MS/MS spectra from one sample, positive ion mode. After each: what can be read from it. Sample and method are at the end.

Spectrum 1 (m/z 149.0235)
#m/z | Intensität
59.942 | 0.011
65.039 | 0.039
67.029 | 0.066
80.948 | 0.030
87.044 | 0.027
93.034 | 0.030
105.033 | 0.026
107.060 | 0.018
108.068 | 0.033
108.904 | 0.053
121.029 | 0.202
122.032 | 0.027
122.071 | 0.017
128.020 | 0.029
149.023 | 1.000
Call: Composition C8H5O3+; not identified further. Confidence 0.99. RT = 6.7 min.
Annotated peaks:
- 149.023: C8H5O3+ precursor
- 121.029: C7H5O2+
- 105.033: C7H5O+
- 93.034: C6H5O+
- 65.039: C5H5+

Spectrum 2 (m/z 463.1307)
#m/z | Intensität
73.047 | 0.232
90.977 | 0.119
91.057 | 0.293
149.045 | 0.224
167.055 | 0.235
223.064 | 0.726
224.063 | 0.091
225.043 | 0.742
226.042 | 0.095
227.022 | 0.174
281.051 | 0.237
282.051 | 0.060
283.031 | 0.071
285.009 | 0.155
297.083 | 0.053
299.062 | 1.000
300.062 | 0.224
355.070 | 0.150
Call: C23H25F3N2O5S, [M+H-2H2O]+, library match (level 2). SMILES CC1CN(c2ccc(OC(F)(F)F)cc2)CC(C)N1S(=O)(=O)c1cccc2c1CC(C(=O)O)C2. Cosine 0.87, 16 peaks. RT = 7.3 min.
Annotated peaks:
- 91.057: C4H11S+

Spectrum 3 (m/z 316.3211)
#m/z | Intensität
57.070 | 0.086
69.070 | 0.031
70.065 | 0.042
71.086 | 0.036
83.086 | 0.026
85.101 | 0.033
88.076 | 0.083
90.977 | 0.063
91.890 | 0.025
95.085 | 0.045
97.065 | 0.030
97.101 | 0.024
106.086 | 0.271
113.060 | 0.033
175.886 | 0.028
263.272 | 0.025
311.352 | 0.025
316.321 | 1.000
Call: Composition C19H42NO2+; not identified further. Confidence 0.94. RT = 5.5 min.
Annotated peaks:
- 316.321: C19H42NO2+ precursor
- 106.086: C4H12NO2+
- 97.101: C7H13+
- 97.065: C6H9O+
- 95.085: C7H11+
- 88.076: C4H10NO+
- 85.101: C6H13+
- 83.086: C6H11+
- 71.086: C5H11+
- 70.065: C4H8N+
- 69.070: C5H9+
- 57.070: C4H9+
Candidates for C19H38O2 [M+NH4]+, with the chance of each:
- FA 19:0, CCCCCCCCCCCCCCCCCCC(=O)O 0.30
- Methyl stearate, CCCCCCCCCCCCCCCCCC(=O)OC 0.18
- something else 0.52

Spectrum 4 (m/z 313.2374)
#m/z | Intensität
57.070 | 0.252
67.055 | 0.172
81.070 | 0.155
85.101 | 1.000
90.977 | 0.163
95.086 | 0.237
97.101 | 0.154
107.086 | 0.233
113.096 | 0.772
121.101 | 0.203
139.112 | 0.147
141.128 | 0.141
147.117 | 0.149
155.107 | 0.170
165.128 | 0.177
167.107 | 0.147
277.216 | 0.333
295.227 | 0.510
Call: Composition C18H33O4+; not identified further. Confidence 0.99. RT = 5.1 min.
Annotated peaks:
- 295.227: C18H31O3+
- 277.216: C18H29O2+
- 167.107: C10H15O2+
- 165.128: C11H17O+
- 155.107: C9H15O2+
- 147.117: C11H15+
- 141.128: C9H17O+
- 139.112: C9H15O+
- 121.101: C9H13+
- 113.096: C7H13O+
- 107.086: C8H11+
- 97.101: C7H13+
- 95.086: C7H11+
- 85.101: C6H13+
- 81.070: C6H9+
- 67.055: C5H7+
- 57.070: C4H9+
Candidates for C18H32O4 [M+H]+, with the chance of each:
- 10,12-dioxooctadecanoic acid, CCCCCCC(=O)CC(=O)CCCCCCCCC(=O)O 0.13
- something else 0.87

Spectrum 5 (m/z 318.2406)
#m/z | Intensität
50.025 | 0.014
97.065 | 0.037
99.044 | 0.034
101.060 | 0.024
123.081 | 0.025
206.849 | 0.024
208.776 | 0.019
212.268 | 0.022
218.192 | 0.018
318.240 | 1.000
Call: Composition C18H33NNaO2+; not identified further. Another ion of the same compound would help confirm this. Confidence 0.94. RT = 6.6 min.
Annotated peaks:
- 318.240: C18H33NNaO2+ precursor
- 218.192: C15H24N+
- 123.081: C8H11O+
- 101.060: C5H9O2+
- 99.044: C5H7O2+
- 97.065: C6H9O+

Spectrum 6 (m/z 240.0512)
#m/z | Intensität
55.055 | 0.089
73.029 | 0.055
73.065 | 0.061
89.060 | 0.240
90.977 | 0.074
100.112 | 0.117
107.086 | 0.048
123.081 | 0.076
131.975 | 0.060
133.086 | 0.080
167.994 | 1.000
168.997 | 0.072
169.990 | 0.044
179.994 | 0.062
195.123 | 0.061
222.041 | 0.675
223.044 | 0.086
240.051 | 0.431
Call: Ion C11H14NOS2+, likely [M+H]+ of C11H13NOS2; structure open. Likely class: Benzothiazoles. Confidence 0.94. RT = 5.4 min.
Annotated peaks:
- 240.051: C11H14NOS2+ precursor
- 222.041: C11H12NS2+
- 179.994: C8H6NS2+
- 167.994: C7H6NS2+
- 123.081: C8H11O+
- 107.086: C8H11+
- 73.065: C4H9O+
- 55.055: C4H7+
Candidates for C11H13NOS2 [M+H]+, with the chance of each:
- 3-(1,3-benzothiazol-2-ylsulfanyl)butan-2-ol, CC(O)C(C)Sc1nc2ccccc2s1 0.23
- 1-(1,3-benzothiazol-2-ylsulfanyl)butan-2-ol, CCC(O)CSc1nc2ccccc2s1 0.16
- 4-(1,3-benzothiazol-2-ylsulfanyl)butan-2-ol, CC(O)CCSc1nc2ccccc2s1 0.05
- something else 0.56

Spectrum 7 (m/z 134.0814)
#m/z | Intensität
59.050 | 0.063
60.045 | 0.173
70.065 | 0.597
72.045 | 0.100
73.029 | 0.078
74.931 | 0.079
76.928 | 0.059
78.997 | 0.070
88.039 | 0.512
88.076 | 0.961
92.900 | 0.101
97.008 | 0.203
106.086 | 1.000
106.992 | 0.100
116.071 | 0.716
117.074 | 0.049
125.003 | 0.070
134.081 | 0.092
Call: Ion C5H12NO3+, likely [M+H]+ of C5H11NO3; structure open. Confidence 0.98. RT = 0.7 min.
Annotated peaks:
- 134.081: C5H12NO3+ precursor
- 116.071: C5H10NO2+
- 106.086: C4H12NO2+
- 88.076: C4H10NO+
- 88.039: C3H6NO2+
- 73.029: C3H5O2+
- 72.045: C3H6NO+
- 70.065: C4H8N+
- 60.045: C2H6NO+
- 59.050: C3H7O+
Candidates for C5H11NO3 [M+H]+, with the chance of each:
- N,N-Bis(2-hydroxyethyl)formamide, O=CN(CCO)CCO 0.10
- something else 0.90

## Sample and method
Mass spectrometer: Q Exactive
Study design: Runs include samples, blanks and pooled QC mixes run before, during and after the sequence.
Study: Laboratory UC Berkeley Metabolomics
Keywords: metabolomics, LC/MS
Accession: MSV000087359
